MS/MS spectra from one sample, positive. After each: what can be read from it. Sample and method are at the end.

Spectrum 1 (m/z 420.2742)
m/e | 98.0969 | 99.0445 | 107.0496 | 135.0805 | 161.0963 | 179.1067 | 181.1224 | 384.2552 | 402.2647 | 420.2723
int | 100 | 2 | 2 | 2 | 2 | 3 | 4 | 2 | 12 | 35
label | C6H12N+ | - | - | - | - | - | - | - | C24H36NO4+ | precursor
Annotation: The ion is C24H38NO5+. (p = 0.99). Eluted at 429 s.

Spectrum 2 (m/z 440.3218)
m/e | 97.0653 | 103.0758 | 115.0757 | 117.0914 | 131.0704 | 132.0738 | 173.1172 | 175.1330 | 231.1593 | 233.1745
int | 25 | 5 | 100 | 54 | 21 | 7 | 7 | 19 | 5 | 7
label | C6H9O+ | C5H11O2+ | C6H11O2+ | C6H13O2+ | C6H11O3+ | - | C9H17O3+ | C9H19O3+ | C12H23O4+ | C12H25O4+
Annotation: C21H46NO8+; most likely C21H42O8 as [M+NH4]+. No structure assigned. (p = 0.95). Eluted at 429 s.
Candidates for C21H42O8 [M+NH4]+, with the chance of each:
CC(O)COC(C)COC(C)COC(C)COC(C)COC(C)COCC1CO1 (in silico) 0.13
not listed 0.87

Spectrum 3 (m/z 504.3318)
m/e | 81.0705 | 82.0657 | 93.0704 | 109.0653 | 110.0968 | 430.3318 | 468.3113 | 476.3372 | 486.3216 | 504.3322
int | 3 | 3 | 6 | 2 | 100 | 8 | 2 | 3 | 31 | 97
label | - | - | C7H9+ | - | C7H12N+ | C27H44NO3+ | - | - | C29H44NO5+ | precursor
Annotation: The ion is C29H46NO6+. (p = 0.99). Eluted at 430 s.

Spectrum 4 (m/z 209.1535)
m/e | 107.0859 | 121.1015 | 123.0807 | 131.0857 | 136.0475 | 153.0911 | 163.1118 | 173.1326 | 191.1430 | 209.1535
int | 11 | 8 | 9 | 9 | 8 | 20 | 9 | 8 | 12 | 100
label | C8H11+ | C9H13+ | C8H11O+ | C10H11+ | - | C9H13O2+ | C11H15O+ | C13H17+ | C13H19O+ | precursor
Annotation: The ion is C13H21O2+. (p = 1.00). Eluted at 431 s.

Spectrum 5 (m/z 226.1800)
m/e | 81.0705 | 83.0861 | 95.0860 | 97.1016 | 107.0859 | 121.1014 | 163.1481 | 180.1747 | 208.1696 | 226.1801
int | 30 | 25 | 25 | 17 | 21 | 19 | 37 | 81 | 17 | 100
label | C6H9+ | C6H11+ | C7H11+ | C7H13+ | C8H11+ | C9H13+ | C12H19+ | C12H22N+ | C13H22NO+ | precursor
Annotation: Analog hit: Brassylic acid | O=C(O)CCCCCCCCCCCC(=O)O | [M+H-H2O]+ | delta -0.9840 | +HN -O. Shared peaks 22, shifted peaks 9. Ion formula C13H24NO2+. Probably O replaced by NH (such as acid to amide); the site is not known. The scaffold is a hypothesis. Eluted at 431 s.

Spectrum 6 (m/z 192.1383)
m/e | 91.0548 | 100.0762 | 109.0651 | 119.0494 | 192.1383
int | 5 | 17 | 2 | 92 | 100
label | C7H7+ | C5H10NO+ | - | C8H7O+ | precursor
Annotation: [M+H]+ of C12H17NO: DEET, CCN(CC)C(=O)c1cccc(C)c1, or an isomer much like it. (p = 0.95). Eluted at 433 s.
Candidates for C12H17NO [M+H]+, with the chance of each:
DEET, CCN(CC)C(=O)c1cccc(C)c1 0.47
not listed 0.53

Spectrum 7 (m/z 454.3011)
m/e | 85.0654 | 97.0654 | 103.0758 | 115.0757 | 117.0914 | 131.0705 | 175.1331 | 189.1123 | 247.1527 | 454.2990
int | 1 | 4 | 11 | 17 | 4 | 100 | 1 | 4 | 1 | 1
label | - | C6H9O+ | C5H11O2+ | C6H11O2+ | - | C6H11O3+ | - | - | - | precursor
Annotation: Tentative composition C21H44NO9+. (p = 0.66). Eluted at 434 s.

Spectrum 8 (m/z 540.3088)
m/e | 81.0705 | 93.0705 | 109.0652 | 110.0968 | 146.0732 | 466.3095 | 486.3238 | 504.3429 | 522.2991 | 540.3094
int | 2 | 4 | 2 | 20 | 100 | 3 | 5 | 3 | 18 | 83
label | - | - | - | C7H12N+ | - | - | - | - | C28H45NO6P+ | precursor
Annotation: Ion C28H47NO7P+; neutral C28H46NO7P, RDBE 7; structure open. Eluted at 435 s.

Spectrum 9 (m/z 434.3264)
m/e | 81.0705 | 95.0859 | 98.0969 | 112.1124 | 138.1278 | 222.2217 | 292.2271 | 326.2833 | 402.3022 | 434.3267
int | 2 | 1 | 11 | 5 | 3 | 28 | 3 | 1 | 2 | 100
label | C6H9+ | C7H11+ | C6H12N+ | C7H14N+ | C9H16N+ | C15H28N+ | C18H30NO2+ | - | C25H40NO3+ | precursor
Annotation: The ion is C26H44NO4+. (p = 0.99). Eluted at 437 s.

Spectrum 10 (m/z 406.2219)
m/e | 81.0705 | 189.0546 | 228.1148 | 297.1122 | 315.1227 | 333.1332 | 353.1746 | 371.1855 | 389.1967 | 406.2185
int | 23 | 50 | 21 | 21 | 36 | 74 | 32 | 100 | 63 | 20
label | C6H9+ | C11H9O3+ | C15H16O2+• | - | - | C18H21O6+ | C22H25O4+ | C22H27O5+ | C22H29O6+ | precursor
Annotation: C22H32NO6+; most likely C22H28O6 as [M+NH4]+. No structure assigned. (p = 0.97). Eluted at 438 s.

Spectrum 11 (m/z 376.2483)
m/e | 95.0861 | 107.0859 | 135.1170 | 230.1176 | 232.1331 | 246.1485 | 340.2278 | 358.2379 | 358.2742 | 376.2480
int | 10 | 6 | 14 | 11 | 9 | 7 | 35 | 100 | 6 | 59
label | C7H11+ | C8H11+ | C10H15+ | C14H16NO2+ | C14H18NO2+ | C15H20NO2+ | C22H30NO2+ | C22H32NO3+ | - | precursor
Annotation: The ion is C22H34NO4+. (p = 1.00). Eluted at 439 s.

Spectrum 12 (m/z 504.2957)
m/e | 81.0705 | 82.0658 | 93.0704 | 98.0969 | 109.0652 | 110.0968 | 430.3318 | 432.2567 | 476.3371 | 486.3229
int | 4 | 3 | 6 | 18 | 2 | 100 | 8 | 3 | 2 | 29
label | - | - | C7H9+ | C6H12N+ | - | C7H12N+ | - | - | - | -
Annotation: The ion is C28H42NO7+. This ion alone may not settle the call. (p = 0.94). Eluted at 440 s.

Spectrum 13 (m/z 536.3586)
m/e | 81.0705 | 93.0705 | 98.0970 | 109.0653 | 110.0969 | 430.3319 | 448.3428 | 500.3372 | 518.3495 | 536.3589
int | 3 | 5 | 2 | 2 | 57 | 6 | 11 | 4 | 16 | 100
label | C6H9+ | C7H9+ | C6H12N+ | - | C7H12N+ | C27H44NO3+ | C27H46NO4+ | C30H46NO5+ | C30H48NO6+ | precursor
Annotation: The ion is C30H50NO7+. (p = 0.99). Eluted at 445 s.

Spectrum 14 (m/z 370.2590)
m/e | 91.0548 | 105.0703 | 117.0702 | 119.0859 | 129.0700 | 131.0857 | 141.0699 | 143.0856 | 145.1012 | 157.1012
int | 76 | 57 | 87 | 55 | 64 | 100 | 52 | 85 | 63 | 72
label | C7H7+ | C8H9+ | C9H9+ | C9H11+ | C10H9+ | C10H11+ | C11H9+ | C11H11+ | C11H13+ | C12H13+
Annotation: The ion is C20H36NO5+. (p = 1.00). Eluted at 447 s.

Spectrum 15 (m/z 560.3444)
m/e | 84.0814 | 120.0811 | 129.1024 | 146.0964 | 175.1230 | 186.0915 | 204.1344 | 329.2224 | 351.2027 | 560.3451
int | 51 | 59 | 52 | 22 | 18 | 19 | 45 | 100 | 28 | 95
label | C5H10N+ | C8H10N+ | C6H13N2O+ | C10H12N+ | C11H15N2+ | C12H12NO+ | C8H18N3O3+ | C20H29N2O2+ | C17H27N4O4+ | precursor
Annotation: The ion is C29H46N5O6+. (p = 0.93). Eluted at 448 s.

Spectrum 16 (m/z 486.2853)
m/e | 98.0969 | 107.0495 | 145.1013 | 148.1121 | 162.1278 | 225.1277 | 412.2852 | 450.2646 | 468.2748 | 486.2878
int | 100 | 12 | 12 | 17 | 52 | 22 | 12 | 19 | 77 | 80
label | C6H12N+ | C7H7O+ | C11H13+ | C10H14N+ | C11H16N+ | C16H17O+ | C26H38NO3+ | C28H36NO4+ | C28H38NO5+ | precursor
Annotation: The ion is C28H40NO6+. (p = 1.00). Eluted at 449 s.

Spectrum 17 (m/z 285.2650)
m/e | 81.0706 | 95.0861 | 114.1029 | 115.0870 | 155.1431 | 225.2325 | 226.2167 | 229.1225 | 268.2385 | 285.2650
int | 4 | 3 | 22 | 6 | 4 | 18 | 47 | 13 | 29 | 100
label | C6H9+ | C7H11+ | C5H12N3+ | C5H11N2O+ | C10H19O+ | C14H29N2+ | C14H28NO+ | - | C15H30N3O+ | precursor
Annotation: C15H33N4O+; most likely C15H32N4O as [M+H]+. No structure assigned. (p = 0.93). Eluted at 450 s.

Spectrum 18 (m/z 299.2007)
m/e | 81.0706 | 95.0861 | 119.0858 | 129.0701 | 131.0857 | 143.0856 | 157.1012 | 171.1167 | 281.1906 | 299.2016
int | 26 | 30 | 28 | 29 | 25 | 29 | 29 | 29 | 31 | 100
label | C6H9+ | C7H11+ | C9H11+ | C10H9+ | C10H11+ | C11H11+ | C12H13+ | C13H15+ | C20H25O+ | precursor
Annotation: The ion is C20H27O2+. (p = 1.00). Eluted at 451 s.

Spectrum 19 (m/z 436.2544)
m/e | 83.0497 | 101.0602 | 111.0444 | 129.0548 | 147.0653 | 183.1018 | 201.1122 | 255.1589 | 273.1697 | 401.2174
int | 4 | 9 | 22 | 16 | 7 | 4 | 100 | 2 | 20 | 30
label | - | C5H9O2+ | C6H7O2+ | C6H9O3+ | C6H11O4+ | - | C10H17O4+ | - | C14H25O5+ | C20H33O8+
Annotation: The ion is C20H38NO9+. (p = 1.00). Eluted at 455 s.

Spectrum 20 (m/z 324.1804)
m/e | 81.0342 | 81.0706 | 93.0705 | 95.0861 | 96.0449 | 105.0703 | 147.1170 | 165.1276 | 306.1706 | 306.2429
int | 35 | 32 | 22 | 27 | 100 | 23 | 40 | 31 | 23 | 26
label | C5H5O+ | C6H9+ | C7H9+ | C7H11+ | C5H6NO+ | C8H9+ | C11H15+ | C11H17O+ | C17H24NO4+ | -
Annotation: Tentative composition C17H26NO5+. (p = 0.82). Eluted at 457 s.
Candidates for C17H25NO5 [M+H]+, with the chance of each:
CCCCCC=CC=CC=CC(=O)C1(O)C(=O)NC(CO)C1O 0.07
5-hydroxy-9-methylstreptimidone, CC=CC(C)=CC(C)(O)C(=O)CC(O)CC1CC(=O)N=C(O)C1 0.04
not listed 0.89

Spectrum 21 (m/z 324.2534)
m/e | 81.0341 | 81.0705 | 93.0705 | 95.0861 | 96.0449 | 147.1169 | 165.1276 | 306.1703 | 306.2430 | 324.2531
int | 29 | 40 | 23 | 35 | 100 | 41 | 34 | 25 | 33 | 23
label | C5H5O+ | C6H9+ | C7H9+ | C7H11+ | C5H6NO+ | C11H15+ | C11H17O+ | - | C19H32NO2+ | precursor
Annotation: The ion is C19H34NO3+. (p = 1.00). Eluted at 459 s.

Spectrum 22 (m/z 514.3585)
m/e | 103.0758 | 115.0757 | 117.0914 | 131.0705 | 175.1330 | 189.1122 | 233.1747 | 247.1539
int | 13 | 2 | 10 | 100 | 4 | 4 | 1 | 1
label | C5H11O2+ | - | C6H13O2+ | C6H11O3+ | C9H19O3+ | - | - | -
Annotation: C24H52NO10+; most likely C24H48O10 as [M+NH4]+. No structure assigned. (p = 0.98). Eluted at 462 s.
Candidates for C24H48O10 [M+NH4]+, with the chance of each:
CC(O)COC(C)COC(C)COC(C)COC(C)COC(C)COC(C)COC(C)C(=O)O (in silico) 0.13
CC(O)COC(C)COC(C)COC(C)COC(C)COC(C)COC(C)COCCC(=O)O 0.10
CC(O)COC(C)COC(C)COC(C)C(=O)OC(C)COC(C)COC(C)COC(C)CO 0.04
not listed 0.73

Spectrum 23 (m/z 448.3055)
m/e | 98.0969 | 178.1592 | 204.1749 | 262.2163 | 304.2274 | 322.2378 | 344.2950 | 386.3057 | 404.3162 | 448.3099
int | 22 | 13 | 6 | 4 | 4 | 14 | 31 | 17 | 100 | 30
label | C6H12N+ | C12H20N+ | C14H22N+ | - | C19H30NO2+ | C19H32NO3+ | C23H38NO+ | C25H40NO2+ | C25H42NO3+ | precursor
Annotation: The ion is C26H42NO5+. (p = 0.99). Eluted at 464 s.

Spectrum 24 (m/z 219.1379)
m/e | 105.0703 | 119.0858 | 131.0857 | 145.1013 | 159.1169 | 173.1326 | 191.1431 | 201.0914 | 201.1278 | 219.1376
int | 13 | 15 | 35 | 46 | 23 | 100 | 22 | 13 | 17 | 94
label | C8H9+ | C9H11+ | C10H11+ | C11H13+ | C12H15+ | C13H17+ | C13H19O+ | - | C14H17O+ | precursor
Annotation: The ion is C14H19O2+. (p = 1.00). Eluted at 467 s.

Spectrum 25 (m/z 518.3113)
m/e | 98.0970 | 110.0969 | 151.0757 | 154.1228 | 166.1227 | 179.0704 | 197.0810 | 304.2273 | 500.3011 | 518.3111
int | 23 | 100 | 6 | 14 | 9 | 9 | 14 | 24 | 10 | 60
label | C6H12N+ | C7H12N+ | C9H11O2+ | C9H16NO+ | C10H16NO+ | C10H11O3+ | C10H13O4+ | C19H30NO2+ | C29H42NO6+ | precursor
Annotation: Tentative composition C29H44NO7+. (p = 0.77). Eluted at 471 s.

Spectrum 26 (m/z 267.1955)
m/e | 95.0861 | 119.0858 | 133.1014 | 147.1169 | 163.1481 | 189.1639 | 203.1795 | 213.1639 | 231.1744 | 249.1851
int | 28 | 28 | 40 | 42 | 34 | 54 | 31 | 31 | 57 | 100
label | C7H11+ | C9H11+ | C10H13+ | C11H15+ | C12H19+ | C14H21+ | C15H23+ | C16H21+ | C16H23O+ | C16H25O2+
Annotation: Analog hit: 12,15-dihydroxy-7-methyl-8-oxabicyclo[11.3.0]hexadeca-2,10-dien-9-one | CC1CCCC=CC2CC(O)CC2C(O)C=CC(=O)O1 | [M+H-H2O]+ | delta +4.0313 | +H4. 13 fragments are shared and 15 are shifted. Ion formula C16H27O3+. The formula is firmer than the structure. Eluted at 478 s.

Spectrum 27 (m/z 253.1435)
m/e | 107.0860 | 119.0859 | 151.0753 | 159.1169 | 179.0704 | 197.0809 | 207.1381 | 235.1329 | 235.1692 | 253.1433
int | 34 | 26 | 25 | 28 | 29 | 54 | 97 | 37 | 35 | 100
label | C8H11+ | C9H11+ | C9H11O2+ | C12H15+ | C10H11O3+ | C10H13O4+ | C13H19O2+ | C14H19O3+ | - | precursor
Annotation: C14H21O4+; most likely C14H20O4 as [M+H]+. No structure assigned. (p = 0.88). Eluted at 480 s.

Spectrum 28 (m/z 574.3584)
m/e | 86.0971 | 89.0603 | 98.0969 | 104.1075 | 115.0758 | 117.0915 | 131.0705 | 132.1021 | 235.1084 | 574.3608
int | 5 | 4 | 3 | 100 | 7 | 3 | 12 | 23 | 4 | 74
label | C5H12N+ | - | - | C5H14NO+ | C6H11O2+ | - | C6H11O3+ | C6H14NO2+ | - | precursor
Annotation: Formula C29H51NO10 ([M+H]+), rings plus double bonds: 5. No structure assigned. Eluted at 482 s.

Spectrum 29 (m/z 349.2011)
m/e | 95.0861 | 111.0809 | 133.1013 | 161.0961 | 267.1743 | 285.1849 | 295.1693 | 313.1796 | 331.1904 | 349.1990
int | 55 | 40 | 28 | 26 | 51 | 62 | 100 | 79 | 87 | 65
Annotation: No confident match or formula. Eluted at 484 s.

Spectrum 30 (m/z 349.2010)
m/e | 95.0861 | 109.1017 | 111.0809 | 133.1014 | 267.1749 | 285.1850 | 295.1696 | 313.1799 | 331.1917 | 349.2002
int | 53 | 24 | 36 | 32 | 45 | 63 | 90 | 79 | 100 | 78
label | C7H11+ | C8H13+ | C7H11O+ | C10H13+ | C19H23O+ | C19H25O2+ | C20H23O2+ | C20H25O3+ | C20H27O4+ | precursor
Annotation: C20H29O5+; most likely C20H28O5 as [M+H]+. No structure assigned. (p = 0.84). Eluted at 494 s.

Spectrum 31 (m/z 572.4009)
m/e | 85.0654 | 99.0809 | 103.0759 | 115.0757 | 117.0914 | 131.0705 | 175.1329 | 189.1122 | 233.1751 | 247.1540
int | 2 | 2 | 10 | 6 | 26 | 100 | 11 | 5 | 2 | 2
label | - | - | C5H11O2+ | C6H11O2+ | C6H13O2+ | C6H11O3+ | C9H19O3+ | C9H17O4+ | - | -
Annotation: C27H58NO11+; most likely C27H54O11 as [M+NH4]+. No structure assigned. (p = 0.99). Eluted at 497 s.
Candidates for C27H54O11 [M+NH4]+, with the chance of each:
CC(O)COC(C)COC(C)COC(C)COC(C)COC(C)COC(C)COC(C)COC(C)C(=O)O (in silico) 0.21
CC(O)COC(C)COC(C)COC(C)C(=O)OC(C)COC(C)COC(C)COC(C)COC(C)CO 0.06
CC(O)COC(C)COC(C)COC(C)COC(C)COC(C)COC(C)COC(C)COCCC(=O)O 0.04
not listed 0.69

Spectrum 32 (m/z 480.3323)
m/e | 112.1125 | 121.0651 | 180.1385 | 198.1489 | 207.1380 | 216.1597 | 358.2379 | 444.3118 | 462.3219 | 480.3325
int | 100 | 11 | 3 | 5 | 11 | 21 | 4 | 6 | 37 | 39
label | C7H14N+ | C8H9O+ | - | C11H20NO2+ | C13H19O2+ | C11H22NO3+ | - | C27H42NO4+ | C27H44NO5+ | precursor
Annotation: The ion is C27H46NO6+. (p = 0.95). Eluted at 498 s.

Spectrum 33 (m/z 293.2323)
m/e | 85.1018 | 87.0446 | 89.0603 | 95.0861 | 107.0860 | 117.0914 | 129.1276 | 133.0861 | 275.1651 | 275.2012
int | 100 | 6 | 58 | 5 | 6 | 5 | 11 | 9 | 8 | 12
label | C6H13+ | C4H7O2+ | C4H9O2+ | C7H11+ | C8H11+ | C6H13O2+ | C8H17O+ | C6H13O3+ | - | -
Annotation: C15H33O5+; most likely C15H32O5 as [M+H]+. No structure assigned. (p = 0.99). Eluted at 498 s.

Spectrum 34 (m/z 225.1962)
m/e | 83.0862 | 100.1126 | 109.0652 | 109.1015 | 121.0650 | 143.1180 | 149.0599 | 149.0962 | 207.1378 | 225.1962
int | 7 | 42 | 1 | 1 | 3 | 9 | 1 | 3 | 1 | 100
label | C6H11+ (piece *C1CCCCC1) | C6H14N+ (piece *NC1CCCCC1) | - | - | C8H9O+ | C7H15N2O+ (piece *NC(=O)NC1CCCCC1) | - | - | - | precursor
Annotation: C13H24N2O, seen as [M+H]+; assigned to Dicyclohexylurea, O=C(NC1CCCCC1)NC1CCCCC1. (p = 0.94). Eluted at 500 s.
Candidates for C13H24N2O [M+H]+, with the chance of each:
Dicyclohexylurea, O=C(NC1CCCCC1)NC1CCCCC1 0.94
not listed 0.06

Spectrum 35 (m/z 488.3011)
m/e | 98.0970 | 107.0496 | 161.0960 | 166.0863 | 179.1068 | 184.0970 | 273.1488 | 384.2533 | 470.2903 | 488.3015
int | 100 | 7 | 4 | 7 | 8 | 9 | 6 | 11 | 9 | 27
label | C6H12N+ | C7H7O+ | C11H13O+ | C9H12NO2+ | C11H15O2+ | C9H14NO3+ | C17H21O3+ | C24H34NO3+ | C28H40NO5+ | precursor
Annotation: The ion is C28H42NO6+. (p = 0.96). Eluted at 502 s.

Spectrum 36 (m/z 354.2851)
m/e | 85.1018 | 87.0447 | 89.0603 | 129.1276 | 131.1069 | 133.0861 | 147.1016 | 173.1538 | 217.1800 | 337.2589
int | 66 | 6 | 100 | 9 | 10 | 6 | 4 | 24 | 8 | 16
label | C6H13+ | C4H7O2+ | C4H9O2+ | C8H17O+ | C7H15O2+ | C6H13O3+ | - | C10H21O2+ | - | C17H37O6+
Annotation: C17H40NO6+; most likely C17H36O6 as [M+NH4]+. No structure assigned. Class: Organooxygen compounds. (p = 0.99). Eluted at 504 s.

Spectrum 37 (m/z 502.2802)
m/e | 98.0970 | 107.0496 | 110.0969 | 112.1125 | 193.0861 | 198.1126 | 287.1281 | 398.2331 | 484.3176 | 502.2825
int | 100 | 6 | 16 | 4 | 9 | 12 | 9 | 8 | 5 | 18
label | C6H12N+ | C7H7O+ | C7H12N+ | - | C11H13O3+ | C10H16NO3+ | C17H19O4+ | C24H32NO4+ | - | precursor
Annotation: The ion is C28H40NO7+. (p = 0.95). Eluted at 506 s.

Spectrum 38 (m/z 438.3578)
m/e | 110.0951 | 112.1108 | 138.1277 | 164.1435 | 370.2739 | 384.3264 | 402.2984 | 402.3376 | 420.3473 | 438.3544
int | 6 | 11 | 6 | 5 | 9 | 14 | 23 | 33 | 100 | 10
label | - | - | C9H16N+ | C11H18N+ | - | C26H42NO+ | - | C26H44NO2+ | C26H46NO3+ | precursor
Annotation: C26H48NO4+; most likely C26H47NO4 as [M+H]+. No structure assigned. (p = 0.97). Eluted at 506 s.
Candidates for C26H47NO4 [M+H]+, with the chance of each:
CCCCCC(O)C=CC=C(CCCO)CCCCC1NC(C)CCCC1CC(=O)O (in silico) 0.10
CCCCCC(O)C=CC=C(CCCCC1NC(C)CCCC1CC=O)CC(O)CO (in silico) 0.03
not listed 0.87

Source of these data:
Source given for the study: environmental samples
Instrument: Q Exactive
Preparation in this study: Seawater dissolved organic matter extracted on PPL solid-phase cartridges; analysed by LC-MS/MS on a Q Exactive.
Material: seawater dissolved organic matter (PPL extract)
Extract: PPL solid phase extraction
Setting: coastal survey (SMART)
Project: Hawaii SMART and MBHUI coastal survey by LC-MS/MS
Tags: DOM, Hawaii, Non-targeted LC-MS/MS
